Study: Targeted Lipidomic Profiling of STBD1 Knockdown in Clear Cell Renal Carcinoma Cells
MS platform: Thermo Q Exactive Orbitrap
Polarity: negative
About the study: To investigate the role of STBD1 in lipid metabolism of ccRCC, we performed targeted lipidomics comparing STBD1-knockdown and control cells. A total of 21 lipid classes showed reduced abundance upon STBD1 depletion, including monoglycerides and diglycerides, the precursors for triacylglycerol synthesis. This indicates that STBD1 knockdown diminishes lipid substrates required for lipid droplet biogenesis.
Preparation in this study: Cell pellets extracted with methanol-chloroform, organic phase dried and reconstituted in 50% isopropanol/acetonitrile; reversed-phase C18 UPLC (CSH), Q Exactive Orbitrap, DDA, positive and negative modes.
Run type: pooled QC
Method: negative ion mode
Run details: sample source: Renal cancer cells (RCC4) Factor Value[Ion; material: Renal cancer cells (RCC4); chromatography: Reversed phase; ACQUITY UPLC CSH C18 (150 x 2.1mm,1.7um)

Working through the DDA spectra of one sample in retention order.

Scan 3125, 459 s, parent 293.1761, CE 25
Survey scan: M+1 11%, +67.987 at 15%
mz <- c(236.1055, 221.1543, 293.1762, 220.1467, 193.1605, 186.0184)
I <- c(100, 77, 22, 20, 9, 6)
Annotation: Ion C17H25O4-, likely [M-H]- of C17H26O4; structure open. Confidence 0.98.
Annotated peaks: 193.1605 C13H21O- | 220.1467 C14H20O2-• | 221.1543 C14H21O2- (C3H4O2 lost) | 236.1055 C13H16O4-• | 293.1762 C17H25O4- precursor
Candidates for C17H26O4 [M-H]-, with the chance of each: CC(C)(C)C1=CC(O)(CCC(=O)O)C=C(C(C)(C)C)C1=O: 37% | CCOC(=O)C1=CC(O)(C(C)(C)C)C(=O)C(C(C)(C)C)=C1: 4% | (3,5-ditert-butyl-4-hydroxyphenyl) 3-hydroxypropanoate, CC(C)(C)c1cc(OC(=O)CCO)cc(C(C)(C)C)c1O: 4% | other: 55%

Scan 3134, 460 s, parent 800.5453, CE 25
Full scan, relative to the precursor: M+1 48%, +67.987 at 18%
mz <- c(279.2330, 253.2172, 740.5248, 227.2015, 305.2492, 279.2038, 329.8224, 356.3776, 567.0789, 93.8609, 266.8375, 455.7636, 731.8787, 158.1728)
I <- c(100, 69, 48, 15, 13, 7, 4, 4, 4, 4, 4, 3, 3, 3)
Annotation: Lipid: PC 16:1_18:2 (C42H78NO8P, [M+HCOO]-).
Annotated peaks: 227.2015 C14H27O2- | 253.2172 C16H29O2- | 279.2330 C18H31O2- | 305.2492 C20H33O2- | 740.5248 C41H75NO8P- (C2H4O2 lost)

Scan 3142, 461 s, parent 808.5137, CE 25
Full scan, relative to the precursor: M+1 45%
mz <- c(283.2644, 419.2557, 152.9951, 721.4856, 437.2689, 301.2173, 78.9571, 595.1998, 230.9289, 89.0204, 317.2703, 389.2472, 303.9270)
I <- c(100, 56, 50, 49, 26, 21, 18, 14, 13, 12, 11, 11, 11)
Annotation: Ion C44H75NO10P-, likely [M-H]- of C44H76NO10P; structure open. Confidence 0.98.
Annotated peaks: 152.9951 C3H6O5P- | 283.2644 C18H35O2- | 301.2173 C20H29O2- | 317.2703 C18H37O4- | 419.2557 C21H40O6P- | 437.2689 C28H37O4-

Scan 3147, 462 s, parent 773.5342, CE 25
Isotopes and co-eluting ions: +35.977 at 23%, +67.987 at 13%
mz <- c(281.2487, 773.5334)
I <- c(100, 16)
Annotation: Ion C42H78O10P-, likely [M-H]- of C42H79O10P; structure open. Class: Glycerophospholipids. Confidence 0.99.
Annotated peaks: 281.2487 C18H33O2- | 773.5334 C42H78O10P- precursor

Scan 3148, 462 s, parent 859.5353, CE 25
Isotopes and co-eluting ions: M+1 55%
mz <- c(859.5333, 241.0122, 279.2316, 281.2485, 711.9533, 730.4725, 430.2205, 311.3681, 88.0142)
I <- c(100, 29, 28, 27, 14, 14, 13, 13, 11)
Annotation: Level 3: PI 18:1_18:2 | C45H81O13P | [M-H]-.
Annotated peaks: 241.0122 C6H10O8P- | 281.2485 C18H33O2- | 311.3681 C22H47- | 430.2205 C21H34O9-• | 859.5333 C45H80O13P- precursor

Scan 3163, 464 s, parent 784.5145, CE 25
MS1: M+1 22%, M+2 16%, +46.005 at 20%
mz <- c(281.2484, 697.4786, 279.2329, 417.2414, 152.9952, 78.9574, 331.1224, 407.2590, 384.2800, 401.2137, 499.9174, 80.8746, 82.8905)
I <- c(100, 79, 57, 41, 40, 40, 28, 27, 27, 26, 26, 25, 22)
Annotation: PS 18:1_18:2, C42H76NO10P, [M-H]-; phosphatidylserine by its class-specific fragments.
Annotated peaks: 152.9952 C3H6O5P- | 279.2329 C18H31O2- | 281.2484 C18H33O2- | 401.2137 C30H27N-• | 407.2590 C27H35O3- | 417.2414 C21H38O6P-

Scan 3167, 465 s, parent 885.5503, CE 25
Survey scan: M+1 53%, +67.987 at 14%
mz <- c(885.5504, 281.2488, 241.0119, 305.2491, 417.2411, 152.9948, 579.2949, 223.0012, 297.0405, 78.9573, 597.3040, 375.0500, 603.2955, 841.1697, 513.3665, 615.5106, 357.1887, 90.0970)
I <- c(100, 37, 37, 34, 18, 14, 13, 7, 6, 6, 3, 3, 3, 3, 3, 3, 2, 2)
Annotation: phosphatidylinositol; PI 18:1_20:3; C47H83O13P; [M-H]-. Double-bond positions are not determined.
Annotated peaks: 152.9948 C3H6O5P- | 223.0012 C6H8O7P- | 241.0119 C6H10O8P- | 281.2488 C18H33O2- | 297.0405 C16H9O6- | 305.2491 C20H33O2- | 417.2411 C21H38O6P- | 579.2949 C27H48O11P- | 597.3040 C27H50O12P- | 603.2955 C29H48O11P- | 615.5106 C36H72O5P- | 885.5504 C47H82O13P- precursor

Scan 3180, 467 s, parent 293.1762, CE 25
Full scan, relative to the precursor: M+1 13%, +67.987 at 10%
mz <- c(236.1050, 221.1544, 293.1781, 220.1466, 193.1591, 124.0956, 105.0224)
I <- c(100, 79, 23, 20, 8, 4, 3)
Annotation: Composition C17H25O4-; not identified further. Confidence 1.00.
Annotated peaks: 193.1591 C13H21O- | 220.1466 C14H20O2-• | 221.1544 C14H21O2- (C3H4O2 lost) | 236.1050 C13H16O4-• | 293.1781 C17H25O4- precursor
